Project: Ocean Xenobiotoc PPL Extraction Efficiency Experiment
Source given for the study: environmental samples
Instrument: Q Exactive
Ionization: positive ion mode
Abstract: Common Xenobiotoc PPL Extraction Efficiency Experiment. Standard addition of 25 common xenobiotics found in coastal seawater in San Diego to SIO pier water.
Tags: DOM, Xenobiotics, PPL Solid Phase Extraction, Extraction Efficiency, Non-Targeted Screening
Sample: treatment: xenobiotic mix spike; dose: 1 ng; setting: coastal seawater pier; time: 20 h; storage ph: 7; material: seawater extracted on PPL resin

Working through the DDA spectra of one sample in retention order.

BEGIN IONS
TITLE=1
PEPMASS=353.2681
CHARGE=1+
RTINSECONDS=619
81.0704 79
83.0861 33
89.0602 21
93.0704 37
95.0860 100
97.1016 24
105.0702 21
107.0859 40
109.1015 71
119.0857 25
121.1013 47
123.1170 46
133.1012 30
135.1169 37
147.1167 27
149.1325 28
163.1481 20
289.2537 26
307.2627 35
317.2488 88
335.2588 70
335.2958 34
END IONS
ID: Level 3: related to FA 20:2, with +CO2 (+43.9898 Da). That gives C21H36O4 ([M+H]+). Most simply a carboxyl group added, position undetermined. The link is tentative.
Peaks:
335.2588 C21H35O3+ (loss of H2O)
317.2488 C21H33O2+ (loss of 2 H2O)
163.1481 C12H19+
149.1325 C11H17+
147.1167 C11H15+
135.1169 C10H15+
123.1170 C9H15+
119.0857 C9H11+
109.1015 C8H13+
107.0859 C8H11+
105.0702 C8H9+
97.1016 C7H13+
95.0860 C7H11+
93.0704 C7H9+
83.0861 C6H11+
81.0704 C6H9+

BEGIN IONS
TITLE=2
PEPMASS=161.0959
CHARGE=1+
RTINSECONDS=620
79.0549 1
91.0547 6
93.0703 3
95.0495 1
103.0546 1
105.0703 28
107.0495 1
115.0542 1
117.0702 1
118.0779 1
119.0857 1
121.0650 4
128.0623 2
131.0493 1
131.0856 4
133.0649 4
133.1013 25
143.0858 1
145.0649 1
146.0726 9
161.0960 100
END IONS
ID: Composition C11H13O+; not identified further.
Peaks:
161.0960 precursor
146.0726 C10H10O+•
145.0649 C10H9O+ (loss of CH4)
143.0858 C11H11+ (loss of H2O)
133.0649 C9H9O+ (loss of C2H4)
131.0856 C10H11+ (loss of CH2O)
121.0650 C8H9O+ (loss of C3H4)
117.0702 C9H9+ (loss of C2H4O)
115.0542 C9H7+ (loss of C2H6O)
105.0703 C8H9+ (loss of C3H4O)
93.0703 C7H9+ (loss of C4H4O)
91.0547 C7H7+ (loss of C4H6O)
79.0549 C6H7+ (loss of C5H6O)

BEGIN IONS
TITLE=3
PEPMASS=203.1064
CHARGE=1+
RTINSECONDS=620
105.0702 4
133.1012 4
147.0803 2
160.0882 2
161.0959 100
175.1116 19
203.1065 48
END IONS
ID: Composition C13H15O2+; not identified further.
Peaks:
203.1065 precursor
175.1116 C12H15O+ (loss of CO)
161.0959 C11H13O+ (loss of C2H2O)
105.0702 C8H9+ (loss of C5H6O2)

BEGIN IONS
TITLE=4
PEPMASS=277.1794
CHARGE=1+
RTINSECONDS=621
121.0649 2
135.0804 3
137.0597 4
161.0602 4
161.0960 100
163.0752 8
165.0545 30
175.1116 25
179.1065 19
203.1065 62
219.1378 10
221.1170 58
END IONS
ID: Composition C17H25O3+; not identified further.
Peaks:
221.1170 C13H17O3+ (loss of C4H8)
219.1378 C14H19O2+ (loss of C3H6O)
203.1065 C13H15O2+ (loss of C4H10O)
179.1065 C11H15O2+ (loss of C6H10O)
175.1116 C12H15O+
165.0545 C9H9O3+
163.0752 C10H11O2+
161.0960 C11H13O+
161.0602 C10H9O2+

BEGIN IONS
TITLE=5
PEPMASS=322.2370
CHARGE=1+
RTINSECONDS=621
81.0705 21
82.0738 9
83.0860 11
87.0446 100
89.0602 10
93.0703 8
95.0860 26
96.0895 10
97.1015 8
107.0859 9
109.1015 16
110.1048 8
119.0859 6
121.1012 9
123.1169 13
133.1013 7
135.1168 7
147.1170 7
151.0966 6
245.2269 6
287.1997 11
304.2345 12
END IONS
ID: Composition C19H32NO3+; not identified further.
Peaks:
245.2269 C18H29+ (loss of CH3NO3)
147.1170 C11H15+
135.1168 C10H15+
123.1169 C9H15+
119.0859 C9H11+
109.1015 C8H13+
107.0859 C8H11+
97.1015 C7H13+
95.0860 C7H11+
93.0703 C7H9+
87.0446 C4H7O2+
83.0860 C6H11+
81.0705 C6H9+

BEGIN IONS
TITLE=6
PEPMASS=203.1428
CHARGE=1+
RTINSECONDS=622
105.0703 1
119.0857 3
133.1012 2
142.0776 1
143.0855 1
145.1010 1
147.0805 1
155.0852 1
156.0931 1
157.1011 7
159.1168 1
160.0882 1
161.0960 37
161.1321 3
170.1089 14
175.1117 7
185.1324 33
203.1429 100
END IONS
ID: Composition C14H19O+; not identified further.
Peaks:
203.1429 precursor
185.1324 C14H17+ (loss of H2O)
175.1117 C12H15O+ (loss of C2H4)
170.1089 C13H14+•
161.1321 C12H17+ (loss of C2H2O)
161.0960 C11H13O+ (loss of C3H6)
157.1011 C12H13+ (loss of C2H6O)
119.0857 C9H11+ (loss of C5H8O)

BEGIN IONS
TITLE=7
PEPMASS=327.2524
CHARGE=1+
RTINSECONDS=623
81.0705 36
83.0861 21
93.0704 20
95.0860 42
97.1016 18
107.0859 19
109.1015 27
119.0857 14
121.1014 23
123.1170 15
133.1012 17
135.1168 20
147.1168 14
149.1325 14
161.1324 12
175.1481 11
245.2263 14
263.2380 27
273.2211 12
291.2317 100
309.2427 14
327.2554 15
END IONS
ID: Composition C19H35O4+; not identified further.
Peaks:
327.2554 precursor
309.2427 C19H33O3+ (loss of H2O)
291.2317 C19H31O2+ (loss of 2 H2O)
273.2211 C19H29O+ (loss of 3 H2O)
263.2380 C18H31O+ (loss of CH2O2 + H2O)
245.2263 C18H29+ (loss of CH6O4)
175.1481 C13H19+
161.1324 C12H17+
149.1325 C11H17+
147.1168 C11H15+
135.1168 C10H15+
123.1170 C9H15+
119.0857 C9H11+
109.1015 C8H13+
107.0859 C8H11+
97.1016 C7H13+
95.0860 C7H11+
93.0704 C7H9+
83.0861 C6H11+
81.0705 C6H9+

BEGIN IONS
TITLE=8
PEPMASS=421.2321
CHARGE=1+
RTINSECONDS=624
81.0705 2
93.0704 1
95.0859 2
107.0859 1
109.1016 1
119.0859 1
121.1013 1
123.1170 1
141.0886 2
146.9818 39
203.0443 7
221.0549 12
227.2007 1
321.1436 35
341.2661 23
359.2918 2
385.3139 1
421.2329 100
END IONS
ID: Ion C18H39NaO7P+, likely [M+Na]+ of C18H39O7P; structure open. Class: Organic phosphoric acids and derivatives.
Peaks:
421.2329 precursor
341.2661 C18H38NaO4+ (loss of HPO3)
321.1436 C12H27NaO6P+
221.0549 C6H15NaO5P+
203.0443 C6H13NaO4P+
146.9818 C2H5NaO4P+
141.0886 C6H14NaO2+
95.0859 C7H11+
81.0705 C6H9+
Ranked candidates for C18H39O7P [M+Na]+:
Tri(butoxyethyl)phosphate, CCCCOCCOP(=O)(OCCOCCCC)OCCOCCCC 17%
not listed 83%
